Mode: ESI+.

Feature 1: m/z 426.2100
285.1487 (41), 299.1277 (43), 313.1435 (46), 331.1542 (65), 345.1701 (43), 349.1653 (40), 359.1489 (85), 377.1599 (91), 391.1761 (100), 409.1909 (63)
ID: Likely formula C21H28O8 ([M+NH4]+, ion C21H32NO8+). Elutes at 7.2 min.
Assigned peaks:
- 285.1487 C18H21O3+
- 299.1277 C18H19O4+
- 313.1435 C19H21O4+
- 331.1542 C19H23O5+
- 345.1701 C20H25O5+
- 349.1653 C19H25O6+
- 359.1489 C20H23O6+
- 377.1599 C20H25O7+
- 391.1761 C21H27O7+

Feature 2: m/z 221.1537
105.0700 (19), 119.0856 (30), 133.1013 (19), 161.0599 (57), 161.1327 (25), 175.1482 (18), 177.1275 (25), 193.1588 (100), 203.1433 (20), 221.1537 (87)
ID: The ion is C14H21O2+. Elutes at 8.0 min.
Assigned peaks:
- 105.0700 C8H9+
- 119.0856 C9H11+
- 133.1013 C10H13+
- 161.1327 C12H17+
- 175.1482 C13H19+
- 177.1275 C12H17O+
- 193.1588 C13H21O+
- 203.1433 C14H19O+
- 221.1537 precursor

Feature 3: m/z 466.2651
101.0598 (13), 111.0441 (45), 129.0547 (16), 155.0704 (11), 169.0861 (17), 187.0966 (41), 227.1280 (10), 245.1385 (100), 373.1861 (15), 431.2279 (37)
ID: Likely formula C21H36O10 ([M+NH4]+, ion C21H40NO10+). Elutes at 7.2 min.
Assigned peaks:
- 101.0598 C5H9O2+
- 111.0441 C6H7O2+
- 129.0547 C6H9O3+
- 155.0704 C8H11O3+
- 169.0861 C9H13O3+
- 187.0966 C9H15O4+
- 227.1280 C12H19O4+
- 245.1385 C12H21O5+
- 373.1861 C18H29O8+
- 431.2279 C21H35O9+

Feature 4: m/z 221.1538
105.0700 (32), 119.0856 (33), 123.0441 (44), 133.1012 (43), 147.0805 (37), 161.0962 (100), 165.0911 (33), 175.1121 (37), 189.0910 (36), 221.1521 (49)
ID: The ion is C14H21O2+. Elutes at 7.6 min.
Assigned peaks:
- 105.0700 C8H9+
- 119.0856 C9H11+
- 123.0441 C7H7O2+
- 133.1012 C10H13+
- 147.0805 C10H11O+
- 161.0962 C11H13O+
- 165.0911 C10H13O2+
- 175.1121 C12H15O+
- 221.1521 precursor

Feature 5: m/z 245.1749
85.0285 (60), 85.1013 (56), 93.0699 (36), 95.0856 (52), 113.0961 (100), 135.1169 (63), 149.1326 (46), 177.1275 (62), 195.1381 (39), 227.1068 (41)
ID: Likely formula C13H24O4 ([M+H]+, ion C13H25O4+). Elutes at 7.9 min.
Assigned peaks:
- 85.0285 C4H5O2+
- 85.1013 C6H13+
- 93.0699 C7H9+
- 95.0856 C7H11+
- 113.0961 C7H13O+
- 135.1169 C10H15+
- 149.1326 C11H17+
- 177.1275 C12H17O+
- 195.1381 C12H19O2+

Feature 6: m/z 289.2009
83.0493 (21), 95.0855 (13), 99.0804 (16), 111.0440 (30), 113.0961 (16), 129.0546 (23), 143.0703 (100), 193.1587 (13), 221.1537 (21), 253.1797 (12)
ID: Likely formula C15H28O5 ([M+H]+, ion C15H29O5+). Elutes at 7.6 min.
Assigned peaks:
- 83.0493 C5H7O+
- 95.0855 C7H11+
- 99.0804 C6H11O+
- 111.0440 C6H7O2+
- 113.0961 C7H13O+
- 129.0546 C6H9O3+
- 143.0703 C7H11O3+
- 193.1587 C13H21O+
- 221.1537 C14H21O2+
- 253.1797 C15H25O3+

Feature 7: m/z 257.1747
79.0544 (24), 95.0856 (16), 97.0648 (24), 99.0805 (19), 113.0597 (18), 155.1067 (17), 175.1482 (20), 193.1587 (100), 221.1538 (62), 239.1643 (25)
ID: The ion is C14H25O4+. Elutes at 7.2 min.
Assigned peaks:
- 79.0544 C6H7+
- 95.0856 C7H11+
- 97.0648 C6H9O+
- 99.0805 C6H11O+
- 113.0597 C6H9O2+
- 155.1067 C9H15O2+
- 175.1482 C13H19+
- 193.1587 C13H21O+
- 221.1538 C14H21O2+
- 239.1643 C14H23O3+

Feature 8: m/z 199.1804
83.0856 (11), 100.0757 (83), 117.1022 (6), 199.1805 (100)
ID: Likely formula C11H22N2O ([M+H]+, ion C11H23N2O+). Elutes at 7.5 min.
Candidates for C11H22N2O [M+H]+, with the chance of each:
- O=CNCCCCNC1CCCCC1 (in silico), p=0.07
- 5-(cyclohexylamino)pentanamide, NC(=O)CCCCNC1CCCCC1, p=0.04
- N-[3-(cyclohexylamino)propyl]acetamide, CC(=O)NCCCNC1CCCCC1 (in silico), p=0.04
- something else, p=0.85
Assigned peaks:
- 83.0856 C6H11+
- 100.0757 C5H10NO+
- 117.1022 C5H13N2O+
- 199.1805 precursor

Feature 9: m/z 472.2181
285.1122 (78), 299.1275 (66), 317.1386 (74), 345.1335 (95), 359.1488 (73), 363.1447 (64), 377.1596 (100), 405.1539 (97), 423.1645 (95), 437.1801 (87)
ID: The ion is C22H34NO10+. Elutes at 7.1 min.
Assigned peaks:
- 345.1335 C19H21O6+
- 359.1488 C20H23O6+
- 363.1447 C19H23O7+
- 377.1596 C20H25O7+
- 405.1539 C21H25O8+
- 423.1645 C21H27O9+
- 437.1801 C22H29O9+

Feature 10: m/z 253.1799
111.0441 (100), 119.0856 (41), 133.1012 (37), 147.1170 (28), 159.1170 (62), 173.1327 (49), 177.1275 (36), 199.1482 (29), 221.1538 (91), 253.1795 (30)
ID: The ion is C15H25O3+. Elutes at 8.0 min.
Assigned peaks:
- 111.0441 C6H7O2+
- 119.0856 C9H11+
- 133.1012 C10H13+
- 147.1170 C11H15+
- 159.1170 C12H15+
- 173.1327 C13H17+
- 177.1275 C12H17O+
- 199.1482 C15H19+
- 221.1538 C14H21O2+
- 253.1795 precursor

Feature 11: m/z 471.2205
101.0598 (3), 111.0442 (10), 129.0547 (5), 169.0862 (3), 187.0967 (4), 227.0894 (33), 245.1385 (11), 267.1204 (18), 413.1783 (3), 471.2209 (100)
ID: Likely formula C21H36O10 ([M+Na]+, ion C21H36NaO10+). Elutes at 7.3 min.
Assigned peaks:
- 101.0598 C5H9O2+
- 111.0442 C6H7O2+
- 129.0547 C6H9O3+
- 169.0862 C9H13O3+
- 187.0967 C9H15O4+
- 227.0894 C9H16NaO5+
- 245.1385 C12H21O5+
- 267.1204 C12H20NaO5+
- 413.1783 C18H30NaO9+
- 471.2209 precursor

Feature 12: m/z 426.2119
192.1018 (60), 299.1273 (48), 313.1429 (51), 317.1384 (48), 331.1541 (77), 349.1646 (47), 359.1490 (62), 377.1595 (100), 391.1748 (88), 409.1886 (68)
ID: The ion is C21H32NO8+. Elutes at 7.7 min.
Assigned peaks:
- 192.1018 C11H14NO2+
- 299.1273 C18H19O4+
- 313.1429 C19H21O4+
- 317.1384 C18H21O5+
- 331.1541 C19H23O5+
- 349.1646 C19H25O6+
- 359.1490 C20H23O6+
- 377.1595 C20H25O7+
- 391.1748 C21H27O7+

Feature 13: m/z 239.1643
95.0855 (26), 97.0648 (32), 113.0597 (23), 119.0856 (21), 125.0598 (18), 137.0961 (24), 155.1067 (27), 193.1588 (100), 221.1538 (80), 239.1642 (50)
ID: The ion is C14H23O3+. Elutes at 7.1 min.
Assigned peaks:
- 95.0855 C7H11+
- 97.0648 C6H9O+
- 113.0597 C6H9O2+
- 119.0856 C9H11+
- 125.0598 C7H9O2+
- 137.0961 C9H13O+
- 155.1067 C9H15O2+
- 193.1588 C13H21O+
- 221.1538 C14H21O2+
- 239.1642 precursor

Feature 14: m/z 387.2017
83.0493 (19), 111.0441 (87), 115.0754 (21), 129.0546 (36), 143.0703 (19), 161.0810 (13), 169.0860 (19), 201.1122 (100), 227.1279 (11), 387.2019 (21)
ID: Best ion formula, uncertain: C19H31O8+. Elutes at 8.1 min.
Assigned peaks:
- 83.0493 C5H7O+
- 111.0441 C6H7O2+
- 115.0754 C6H11O2+
- 129.0546 C6H9O3+
- 143.0703 C7H11O3+
- 161.0810 C7H13O4+
- 169.0860 C9H13O3+
- 201.1122 C10H17O4+
- 227.1279 C12H19O4+
- 387.2019 precursor

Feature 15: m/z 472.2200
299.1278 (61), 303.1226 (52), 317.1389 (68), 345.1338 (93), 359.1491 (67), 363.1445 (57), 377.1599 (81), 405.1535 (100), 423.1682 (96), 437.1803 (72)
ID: Likely formula C22H30O10 ([M+NH4]+, ion C22H34NO10+). Elutes at 7.0 min.
Assigned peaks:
- 345.1338 C19H21O6+
- 359.1491 C20H23O6+
- 363.1445 C19H23O7+
- 377.1599 C20H25O7+
- 405.1535 C21H25O8+
- 437.1803 C22H29O9+

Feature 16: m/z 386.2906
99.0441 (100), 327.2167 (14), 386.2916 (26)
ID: The ion is C21H40NO5+. Elutes at 7.2 min.
Assigned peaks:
- 99.0441 C5H7O2+
- 327.2167 C18H31O5+
- 386.2916 precursor

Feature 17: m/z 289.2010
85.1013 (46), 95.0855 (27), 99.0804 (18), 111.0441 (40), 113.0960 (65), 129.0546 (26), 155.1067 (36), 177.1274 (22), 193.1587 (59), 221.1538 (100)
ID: Likely formula C15H28O5 ([M+H]+, ion C15H29O5+). Elutes at 7.3 min.
Assigned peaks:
- 85.1013 C6H13+
- 95.0855 C7H11+
- 99.0804 C6H11O+
- 111.0441 C6H7O2+
- 113.0960 C7H13O+
- 129.0546 C6H9O3+
- 155.1067 C9H15O2+
- 177.1274 C12H17O+
- 193.1587 C13H21O+
- 221.1538 C14H21O2+

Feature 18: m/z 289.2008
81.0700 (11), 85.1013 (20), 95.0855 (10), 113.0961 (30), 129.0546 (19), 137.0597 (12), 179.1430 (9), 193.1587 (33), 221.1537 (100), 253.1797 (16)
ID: Likely formula C15H28O5 ([M+H]+, ion C15H29O5+). Elutes at 8.0 min.
Assigned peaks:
- 81.0700 C6H9+
- 85.1013 C6H13+
- 95.0855 C7H11+
- 113.0961 C7H13O+
- 129.0546 C6H9O3+
- 137.0597 C8H9O2+
- 179.1430 C12H19O+
- 193.1587 C13H21O+
- 221.1537 C14H21O2+
- 253.1797 C15H25O3+

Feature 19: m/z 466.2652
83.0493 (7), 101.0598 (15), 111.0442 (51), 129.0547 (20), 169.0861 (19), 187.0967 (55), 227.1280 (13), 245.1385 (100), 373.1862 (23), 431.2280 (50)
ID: Likely formula C21H36O10 ([M+NH4]+, ion C21H40NO10+). Elutes at 7.3 min.
Assigned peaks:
- 83.0493 C5H7O+
- 101.0598 C5H9O2+
- 111.0442 C6H7O2+
- 129.0547 C6H9O3+
- 169.0861 C9H13O3+
- 187.0967 C9H15O4+
- 227.1280 C12H19O4+
- 245.1385 C12H21O5+
- 373.1862 C18H29O8+
- 431.2280 C21H35O9+

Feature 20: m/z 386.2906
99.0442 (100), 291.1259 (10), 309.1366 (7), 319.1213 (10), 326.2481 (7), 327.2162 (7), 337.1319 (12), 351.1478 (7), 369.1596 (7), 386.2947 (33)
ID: The ion is C21H40NO5+. Elutes at 7.1 min.
Assigned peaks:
- 99.0442 C5H7O2+
- 327.2162 C18H31O5+
- 386.2947 precursor

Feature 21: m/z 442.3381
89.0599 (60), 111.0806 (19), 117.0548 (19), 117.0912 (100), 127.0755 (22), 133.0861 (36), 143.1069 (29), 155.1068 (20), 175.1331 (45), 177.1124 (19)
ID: Likely formula C21H44O8 ([M+NH4]+, ion C21H48NO8+). Elutes at 7.0 min.
Assigned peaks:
- 89.0599 C4H9O2+
- 111.0806 C7H11O+
- 117.0548 C5H9O3+
- 117.0912 C6H13O2+
- 127.0755 C7H11O2+
- 133.0861 C6H13O3+
- 143.1069 C8H15O2+
- 155.1068 C9H15O2+
- 175.1331 C9H19O3+
- 177.1124 C8H17O4+

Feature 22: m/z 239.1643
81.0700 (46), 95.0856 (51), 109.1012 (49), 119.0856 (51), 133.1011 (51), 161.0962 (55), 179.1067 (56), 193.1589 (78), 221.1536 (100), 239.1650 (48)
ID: Level 3: related to the [M+H-H2O]+ ion of 5-hydroxyculmorin, CC1(C)C(O)CCC2(C)C3C(O)CC2(C)C(O)C31, with +O -CH2 (+1.9793 Da). (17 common, 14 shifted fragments) Ion formula C14H23O3+. The scaffold is a hypothesis. Elutes at 8.0 min.
Assigned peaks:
- 81.0700 C6H9+
- 95.0856 C7H11+
- 109.1012 C8H13+
- 119.0856 C9H11+
- 133.1011 C10H13+
- 161.0962 C11H13O+
- 179.1067 C11H15O2+
- 193.1589 C13H21O+
- 221.1536 C14H21O2+
- 239.1650 precursor

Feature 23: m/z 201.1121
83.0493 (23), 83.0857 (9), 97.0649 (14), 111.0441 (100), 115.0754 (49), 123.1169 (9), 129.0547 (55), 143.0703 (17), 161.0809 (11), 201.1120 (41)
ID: The ion is C10H17O4+. Elutes at 8.1 min.
Assigned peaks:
- 83.0493 C5H7O+
- 83.0857 C6H11+
- 97.0649 C6H9O+
- 111.0441 C6H7O2+
- 115.0754 C6H11O2+
- 123.1169 C9H15+
- 129.0547 C6H9O3+
- 143.0703 C7H11O3+
- 161.0809 C7H13O4+
- 201.1120 precursor

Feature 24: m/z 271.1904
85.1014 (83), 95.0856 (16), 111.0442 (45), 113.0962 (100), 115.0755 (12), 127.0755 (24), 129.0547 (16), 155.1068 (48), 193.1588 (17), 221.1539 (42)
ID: Likely formula C15H26O4 ([M+H]+, ion C15H27O4+). Elutes at 7.3 min.
Assigned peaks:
- 85.1014 C6H13+
- 95.0856 C7H11+
- 111.0442 C6H7O2+
- 113.0962 C7H13O+
- 115.0755 C6H11O2+
- 127.0755 C7H11O2+
- 129.0547 C6H9O3+
- 155.1068 C9H15O2+
- 193.1588 C13H21O+
- 221.1539 C14H21O2+

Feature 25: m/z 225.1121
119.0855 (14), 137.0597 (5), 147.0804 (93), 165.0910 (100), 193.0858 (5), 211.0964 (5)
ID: The ion is C12H17O4+. Elutes at 7.8 min.
Assigned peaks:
- 119.0855 C9H11+
- 137.0597 C8H9O2+
- 147.0804 C10H11O+
- 165.0910 C10H13O2+
- 193.0858 C11H13O3+
- 211.0964 C11H15O4+

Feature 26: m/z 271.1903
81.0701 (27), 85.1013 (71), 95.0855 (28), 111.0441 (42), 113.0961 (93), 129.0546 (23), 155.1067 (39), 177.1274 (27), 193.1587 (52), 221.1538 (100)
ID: Likely formula C15H26O4 ([M+H]+, ion C15H27O4+). Elutes at 7.6 min.
Assigned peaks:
- 81.0701 C6H9+
- 85.1013 C6H13+
- 95.0855 C7H11+
- 111.0441 C6H7O2+
- 113.0961 C7H13O+
- 129.0546 C6H9O3+
- 155.1067 C9H15O2+
- 177.1274 C12H17O+
- 193.1587 C13H21O+
- 221.1538 C14H21O2+

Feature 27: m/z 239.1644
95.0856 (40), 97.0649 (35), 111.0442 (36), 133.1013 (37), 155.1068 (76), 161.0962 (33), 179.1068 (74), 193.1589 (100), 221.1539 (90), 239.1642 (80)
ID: The ion is C14H23O3+. Elutes at 7.3 min.
Assigned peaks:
- 95.0856 C7H11+
- 97.0649 C6H9O+
- 111.0442 C6H7O2+
- 133.1013 C10H13+
- 155.1068 C9H15O2+
- 161.0962 C11H13O+
- 179.1068 C11H15O2+
- 193.1589 C13H21O+
- 221.1539 C14H21O2+
- 239.1642 precursor

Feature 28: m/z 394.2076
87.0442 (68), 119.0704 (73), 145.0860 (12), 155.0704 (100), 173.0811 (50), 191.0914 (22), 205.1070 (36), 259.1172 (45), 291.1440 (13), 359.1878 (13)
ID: Likely formula C17H28O9 ([M+NH4]+, ion C17H32NO9+). Likely class: Carboxylic acids and derivatives. Elutes at 7.7 min.
Assigned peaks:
- 87.0442 C4H7O2+
- 119.0704 C5H11O3+
- 145.0860 C7H13O3+
- 155.0704 C8H11O3+
- 173.0811 C8H13O4+
- 191.0914 C8H15O5+
- 205.1070 C9H17O5+
- 259.1172 C12H19O6+
- 291.1440 C13H23O7+

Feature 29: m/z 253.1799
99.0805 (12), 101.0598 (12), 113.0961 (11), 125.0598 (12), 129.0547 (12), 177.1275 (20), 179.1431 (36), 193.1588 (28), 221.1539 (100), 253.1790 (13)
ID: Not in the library, but it fragments like Methyl jasmonate (CCC=CCC1C(=O)CCC1CC(=O)OC) offset by +28.0313 = +C2H4. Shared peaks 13, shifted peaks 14. Ion C15H25O3+, neutral C15H24O3. The formula is firmer than the structure. Elutes at 7.1 min.
Assigned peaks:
- 113.0961 C7H13O+
- 177.1275 C12H17O+
- 179.1431 C12H19O+
- 193.1588 C13H21O+
- 221.1539 C14H21O2+
- 253.1790 precursor

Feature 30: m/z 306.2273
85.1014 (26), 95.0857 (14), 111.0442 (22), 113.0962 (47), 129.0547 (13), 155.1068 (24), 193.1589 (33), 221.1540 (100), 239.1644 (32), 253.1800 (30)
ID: Likely formula C15H28O5 ([M+NH4]+, ion C15H32NO5+). Elutes at 7.3 min.
Assigned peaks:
- 85.1014 C6H13+
- 95.0857 C7H11+
- 111.0442 C6H7O2+
- 113.0962 C7H13O+
- 129.0547 C6H9O3+
- 155.1068 C9H15O2+
- 193.1589 C13H21O+
- 221.1540 C14H21O2+
- 239.1644 C14H23O3+
- 253.1800 C15H25O3+

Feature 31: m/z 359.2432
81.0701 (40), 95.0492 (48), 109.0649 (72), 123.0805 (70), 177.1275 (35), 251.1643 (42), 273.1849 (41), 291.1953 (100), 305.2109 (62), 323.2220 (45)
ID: Likely formula C19H34O6 ([M+H]+, ion C19H35O6+). Likely class: Fatty Acyls. Elutes at 8.0 min.
Assigned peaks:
- 81.0701 C6H9+
- 95.0492 C6H7O+
- 109.0649 C7H9O+
- 123.0805 C8H11O+
- 177.1275 C12H17O+
- 273.1849 C18H25O2+
- 291.1953 C18H27O3+
- 305.2109 C19H29O3+
- 323.2220 C19H31O4+

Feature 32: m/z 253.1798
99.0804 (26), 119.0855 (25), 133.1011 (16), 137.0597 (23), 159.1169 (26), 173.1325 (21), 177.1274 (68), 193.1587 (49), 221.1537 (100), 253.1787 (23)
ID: Likely formula C15H24O3 ([M+H]+, ion C15H25O3+). Elutes at 7.6 min.
Assigned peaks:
- 99.0804 C6H11O+
- 119.0855 C9H11+
- 133.1011 C10H13+
- 137.0597 C8H9O2+
- 159.1169 C12H15+
- 173.1325 C13H17+
- 177.1274 C12H17O+
- 193.1587 C13H21O+
- 221.1537 C14H21O2+
- 253.1787 precursor

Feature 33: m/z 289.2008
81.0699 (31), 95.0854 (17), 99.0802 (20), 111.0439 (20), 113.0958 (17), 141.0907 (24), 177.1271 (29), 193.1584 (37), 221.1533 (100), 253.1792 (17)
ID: Likely formula C15H28O5 ([M+H]+, ion C15H29O5+). Elutes at 7.9 min.
Assigned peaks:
- 81.0699 C6H9+
- 95.0854 C7H11+
- 99.0802 C6H11O+
- 111.0439 C6H7O2+
- 113.0958 C7H13O+
- 141.0907 C8H13O2+
- 177.1271 C12H17O+
- 193.1584 C13H21O+
- 221.1533 C14H21O2+
- 253.1792 C15H25O3+

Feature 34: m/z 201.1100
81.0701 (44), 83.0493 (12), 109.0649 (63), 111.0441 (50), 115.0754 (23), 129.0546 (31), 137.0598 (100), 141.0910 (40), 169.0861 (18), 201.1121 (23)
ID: The ion is C10H17O4+. Elutes at 7.5 min.
Assigned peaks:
- 81.0701 C6H9+
- 83.0493 C5H7O+
- 109.0649 C7H9O+
- 111.0441 C6H7O2+
- 115.0754 C6H11O2+
- 129.0546 C6H9O3+
- 137.0598 C8H9O2+
- 141.0910 C8H13O2+
- 169.0861 C9H13O3+
- 201.1121 precursor

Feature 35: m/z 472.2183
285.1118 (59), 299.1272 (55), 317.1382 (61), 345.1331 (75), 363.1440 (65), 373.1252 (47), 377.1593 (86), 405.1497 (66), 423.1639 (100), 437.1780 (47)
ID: Likely formula C22H30O10 ([M+NH4]+, ion C22H34NO10+). Elutes at 7.7 min.
Assigned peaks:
- 345.1331 C19H21O6+
- 363.1440 C19H23O7+
- 377.1593 C20H25O7+
- 423.1639 C21H27O9+

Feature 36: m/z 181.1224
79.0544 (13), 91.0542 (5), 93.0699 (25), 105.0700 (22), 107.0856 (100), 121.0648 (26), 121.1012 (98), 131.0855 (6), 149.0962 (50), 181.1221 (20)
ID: The ion is C11H17O2+. Elutes at 7.8 min.
Assigned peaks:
- 79.0544 C6H7+
- 91.0542 C7H7+
- 93.0699 C7H9+
- 105.0700 C8H9+
- 107.0856 C8H11+
- 121.0648 C8H9O+
- 121.1012 C9H13+
- 131.0855 C10H11+
- 149.0962 C10H13O+
- 181.1221 precursor

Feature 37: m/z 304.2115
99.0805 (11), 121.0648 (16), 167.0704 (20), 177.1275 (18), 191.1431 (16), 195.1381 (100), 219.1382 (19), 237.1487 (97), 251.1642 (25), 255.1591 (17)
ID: Likely formula C15H26O5 ([M+NH4]+, ion C15H30NO5+). Elutes at 8.0 min.
Assigned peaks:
- 99.0805 C6H11O+
- 121.0648 C8H9O+
- 167.0704 C9H11O3+
- 177.1275 C12H17O+
- 191.1431 C13H19O+
- 195.1381 C12H19O2+
- 219.1382 C14H19O2+
- 237.1487 C14H21O3+
- 251.1642 C15H23O3+
- 255.1591 C14H23O4+

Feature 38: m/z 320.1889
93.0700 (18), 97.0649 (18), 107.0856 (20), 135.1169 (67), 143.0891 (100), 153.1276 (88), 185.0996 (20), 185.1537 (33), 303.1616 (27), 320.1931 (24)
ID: The ion is C15H30NO4S+. Elutes at 8.1 min.
Assigned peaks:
- 93.0700 C7H9+
- 97.0649 C6H9O+
- 107.0856 C8H11+
- 135.1169 C10H15+
- 143.0891 C8H15S+
- 153.1276 C10H17O+
- 185.0996 C10H17OS+
- 185.1537 C11H21O2+
- 303.1616 C15H27O4S+
- 320.1931 precursor

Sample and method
Source given for the study: environmental samples
Instrument: Q Exactive
Study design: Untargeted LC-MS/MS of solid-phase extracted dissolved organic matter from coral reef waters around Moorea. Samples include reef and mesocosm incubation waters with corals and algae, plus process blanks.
Setting: coral reef, Moorea
Extract: solid-phase extraction (PPL)
Material: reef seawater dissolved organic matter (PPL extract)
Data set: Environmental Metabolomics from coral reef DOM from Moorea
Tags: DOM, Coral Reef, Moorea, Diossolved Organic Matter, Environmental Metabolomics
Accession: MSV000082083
